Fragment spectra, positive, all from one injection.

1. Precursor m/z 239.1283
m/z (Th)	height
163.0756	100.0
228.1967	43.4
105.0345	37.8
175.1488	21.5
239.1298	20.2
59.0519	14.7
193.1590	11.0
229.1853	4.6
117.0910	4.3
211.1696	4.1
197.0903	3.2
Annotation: Assigned ions: 163.0756 C10H11O2+, 117.0910 C6H13O2+, 105.0345 C7H5O+. C13H19O4+; most likely C13H18O4 as [M+H]+. No structure assigned. Class: Benzene and substituted derivatives. Eluted at 32 s.
Structure candidates for C13H18O4 [M+H]+, most likely first: 1-(2-hydroxypropoxy)propan-2-yl benzoate, CC(O)COCC(C)OC(=O)c1ccccc1 9%; 3-(3-hydroxypropoxy)propyl benzoate, O=C(OCCCOCCCO)c1ccccc1 4%; not listed 87%

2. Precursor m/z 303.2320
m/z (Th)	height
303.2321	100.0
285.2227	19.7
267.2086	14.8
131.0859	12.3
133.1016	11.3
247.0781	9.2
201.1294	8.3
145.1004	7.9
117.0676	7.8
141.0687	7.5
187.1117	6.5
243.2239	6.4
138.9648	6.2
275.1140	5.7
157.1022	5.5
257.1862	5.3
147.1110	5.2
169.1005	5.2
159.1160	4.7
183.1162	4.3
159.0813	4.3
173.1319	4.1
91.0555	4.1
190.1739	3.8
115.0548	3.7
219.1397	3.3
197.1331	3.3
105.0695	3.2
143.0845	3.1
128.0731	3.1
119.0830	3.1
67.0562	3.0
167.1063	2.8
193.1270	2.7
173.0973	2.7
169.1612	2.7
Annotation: Fragments: 285.2227 C20H29O+, 131.0859 C10H11+. Composition C20H31O2+; not identified further. Eluted at 48 s.

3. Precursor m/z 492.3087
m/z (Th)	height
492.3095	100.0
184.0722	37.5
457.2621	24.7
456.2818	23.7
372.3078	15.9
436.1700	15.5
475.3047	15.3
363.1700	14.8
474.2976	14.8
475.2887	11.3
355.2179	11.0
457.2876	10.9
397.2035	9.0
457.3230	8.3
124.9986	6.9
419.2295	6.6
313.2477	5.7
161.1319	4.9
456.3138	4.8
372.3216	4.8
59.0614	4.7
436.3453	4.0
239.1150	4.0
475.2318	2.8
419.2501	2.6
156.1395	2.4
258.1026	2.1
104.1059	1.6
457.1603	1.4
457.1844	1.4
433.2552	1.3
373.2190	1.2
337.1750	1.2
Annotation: Fragments: 474.2976 C24H45NO6P+, 184.0722 C5H15NO4P+, 161.1319 C12H17+, 156.1395 C9H18NO+, 124.9986 C2H6O4P+, 104.1059 C5H14NO+. Level 3: LPC 16:2 | C24H46NO7P | [M+H]+. Eluted at 64 s.

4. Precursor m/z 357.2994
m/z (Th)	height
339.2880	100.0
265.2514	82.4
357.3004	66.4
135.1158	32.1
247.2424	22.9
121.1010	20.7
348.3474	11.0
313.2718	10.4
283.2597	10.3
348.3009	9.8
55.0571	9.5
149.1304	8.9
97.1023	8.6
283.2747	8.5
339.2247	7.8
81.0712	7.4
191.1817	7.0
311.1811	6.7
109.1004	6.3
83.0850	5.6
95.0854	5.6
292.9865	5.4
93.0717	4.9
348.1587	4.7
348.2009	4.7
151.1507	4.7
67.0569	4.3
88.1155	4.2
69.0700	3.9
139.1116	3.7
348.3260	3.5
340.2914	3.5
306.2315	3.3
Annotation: Peaks explained: 339.2880 C21H39O3+, 313.2718 C19H37O3+, 265.2514 C18H33O+, 247.2424 C18H31+, 135.1158 C10H15+, 121.1010 C9H13+. Composition C21H41O4+; not identified further. Class: Glycerolipids. Eluted at 172 s.

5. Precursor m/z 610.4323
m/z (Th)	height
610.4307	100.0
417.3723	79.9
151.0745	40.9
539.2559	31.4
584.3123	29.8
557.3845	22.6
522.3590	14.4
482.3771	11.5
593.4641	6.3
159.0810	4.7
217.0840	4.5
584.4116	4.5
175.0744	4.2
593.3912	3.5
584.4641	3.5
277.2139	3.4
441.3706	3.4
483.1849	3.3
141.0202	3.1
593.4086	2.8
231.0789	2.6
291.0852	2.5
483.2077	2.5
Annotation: Fragment formulas: 557.3845 C34H53O6+, 417.3723 C28H49O2+, 151.0745 C9H11O2+. C34H60NO8+; most likely C34H56O8 as [M+NH4]+. No structure assigned. Class: Prenol lipids. Eluted at 181 s.
Structure candidates for C34H56O8 [M+NH4]+, most likely first: Cc1c(OC2OC(C(=O)O)C(O)C(O)C2O)cc2c(c1C)OC(C)(CCCC(C)CCCC(C)CCCC(C)C)CC2 (in silico) 12%; not listed 88%

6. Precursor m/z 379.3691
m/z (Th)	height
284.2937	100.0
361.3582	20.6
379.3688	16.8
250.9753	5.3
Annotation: Peaks explained: 361.3582 C24H45N2+, 284.2937 C18H38NO+. Ion formula probably C24H47N2O+. Eluted at 208 s.

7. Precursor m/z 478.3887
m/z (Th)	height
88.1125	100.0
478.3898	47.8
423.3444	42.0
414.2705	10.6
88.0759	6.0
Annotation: Peaks explained: 423.3444 C26H47O4+, 88.1125 C5H14N+, 88.0759 C4H10NO+. Composition C29H52NO4+; not identified further. Class: Steroids and steroid derivatives. Eluted at 222 s.

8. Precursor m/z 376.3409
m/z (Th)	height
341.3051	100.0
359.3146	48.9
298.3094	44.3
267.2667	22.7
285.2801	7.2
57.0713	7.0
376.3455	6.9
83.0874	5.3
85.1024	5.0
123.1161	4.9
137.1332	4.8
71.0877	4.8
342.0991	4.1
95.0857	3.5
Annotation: Main product ions: 359.3146 C21H43O4+, 341.3051 C21H41O3+, 298.3094 C19H40NO+, 267.2667 C18H35O+. Composition C21H46NO4+; not identified further. Class: Glycerolipids. Eluted at 223 s.

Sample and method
Organism or sample type: Mus musculus
Preparation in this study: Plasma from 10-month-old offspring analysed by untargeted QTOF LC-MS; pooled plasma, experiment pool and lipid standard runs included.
Time: 10 months
Material: plasma
Treatment: maternal Mediterranean high-fat diet, no BPA
Title: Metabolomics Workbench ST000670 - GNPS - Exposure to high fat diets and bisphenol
